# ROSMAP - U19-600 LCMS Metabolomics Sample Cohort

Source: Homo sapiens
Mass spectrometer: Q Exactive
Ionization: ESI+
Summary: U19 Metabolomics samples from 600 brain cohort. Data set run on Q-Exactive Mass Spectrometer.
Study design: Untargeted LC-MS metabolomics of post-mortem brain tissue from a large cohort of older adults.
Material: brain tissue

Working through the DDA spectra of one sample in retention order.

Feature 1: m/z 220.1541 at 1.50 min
167.106; 999 (C10H15O2+) / 85.065; 662 (C5H9O+) / 149.096; 267 (C10H13O+) / 90.977; 251 / 107.086; 213 (C8H11+) / 109.065; 178 (C7H9O+) / 185.117; 165 (C10H17O3+) / 121.101; 132 (C9H13+) / 168.110; 124 / 125.096; 122 (C8H13O+) / 176.074; 98 / 131.085; 83 (C10H11+) / 104.053; 83 / 97.065; 68 (C6H9O+)
What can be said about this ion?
Likely formula C10H18O4 ([M+NH4]+, ion C10H22NO4+).

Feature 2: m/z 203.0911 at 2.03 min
139.075; 999 (C8H11O2+) / 167.070; 264 (C9H11O3+) / 111.081; 202 (C7H11O+) / 93.070; 165 (C7H9+) / 140.079; 107 / 121.065; 49 (C8H9O+) / 83.086; 46 (C6H11+) / 168.074; 30 / 107.086; 26 (C8H11+) / 62.061; 26 / 121.101; 26 / 79.055; 26 (C6H7+) / 55.019; 21 (C3H3O+)
What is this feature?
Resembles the [M+H]+ spectrum of Azelaic acid (O=C(O)CCCCCCCC(=O)O, m/z 189.1121); the precursor differs by +O -H2. So [M+H]+ of C9H14O5. The scaffold is a hypothesis.

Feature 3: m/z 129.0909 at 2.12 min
83.086; 999 (C6H11+) / 55.055; 749 (C4H7+) / 87.004; 610 / 113.964; 510 / 69.070; 406 (C5H9+) / 84.045; 330 / 97.008; 286 / 107.951; 148 / 77.999; 101 / 78.998; 88 / 84.089; 81 / 125.961; 80 / 120.024; 77 / 89.940; 76
Identity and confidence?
Likely formula C7H12O2 ([M+H]+, ion C7H13O2+).

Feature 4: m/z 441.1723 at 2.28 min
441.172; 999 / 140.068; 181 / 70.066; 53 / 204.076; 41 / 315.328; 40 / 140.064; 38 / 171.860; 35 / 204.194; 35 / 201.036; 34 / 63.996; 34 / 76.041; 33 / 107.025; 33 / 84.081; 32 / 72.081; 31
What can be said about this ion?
No confident match or formula.

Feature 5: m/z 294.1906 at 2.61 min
209.117; 999 (C12H17O3+) / 125.096; 385 (C8H13O+) / 95.086; 336 (C7H11+) / 123.080; 307 (C8H11O+) / 127.112; 302 (C8H15O+) / 93.070; 296 (C7H9+) / 99.044; 263 (C5H7O2+) / 125.060; 262 (C7H9O2+) / 109.065; 258 (C7H9O+) / 71.050; 242 (C4H7O+) / 149.096; 242 (C10H13O+) / 81.070; 240 (C6H9+) / 119.086; 231 (C9H11+) / 155.106; 228 (C9H15O2+)
Annotation?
Composition C13H28NO6+; not identified further.

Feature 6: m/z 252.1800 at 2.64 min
125.096; 999 (C8H13O+) / 217.143; 971 (C11H21O4+) / 97.101; 630 (C7H13+) / 143.106; 434 (C8H15O2+) / 107.086; 270 (C8H11+) / 55.055; 230 (C4H7+) / 231.054; 226 / 83.086; 182 (C6H11+) / 218.146; 157 / 79.055; 143 (C6H7+) / 109.065; 125 (C7H9O+) / 213.043; 107 / 81.070; 103 (C6H9+) / 126.099; 92
Annotation?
Likely formula C11H22O5 ([M+NH4]+, ion C11H26NO5+).

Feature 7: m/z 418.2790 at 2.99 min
211.169; 999 (C13H23O2+) / 135.117; 990 (C10H15+) / 193.158; 932 (C13H21O+) / 175.148; 574 (C13H19+) / 109.101; 566 (C8H13+) / 119.086; 446 (C9H11+) / 74.097; 243 / 123.080; 156 (C8H11O+) / 137.096; 155 (C9H13O+) / 194.161; 153 / 212.172; 148 / 95.086; 147 (C7H11+) / 121.101; 129 (C9H13+) / 136.120; 128
Which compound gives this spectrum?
Composition C21H40NO7+; not identified further.

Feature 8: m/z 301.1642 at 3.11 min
181.122; 999 (C11H17O2+) / 163.112; 914 (C11H15O+) / 267.159; 910 / 249.185; 673 / 209.117; 644 (C12H17O3+) / 267.195; 568 / 191.106; 498 (C12H15O2+) / 249.148; 422 / 99.044; 413 (C5H7O2+) / 97.065; 404 (C6H9O+) / 111.081; 393 (C7H11O+) / 111.044; 362 (C6H7O2+) / 127.075; 355 (C7H11O2+) / 227.128; 343 (C12H19O4+)
What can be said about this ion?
Best ion formula, uncertain: C15H25O6+.
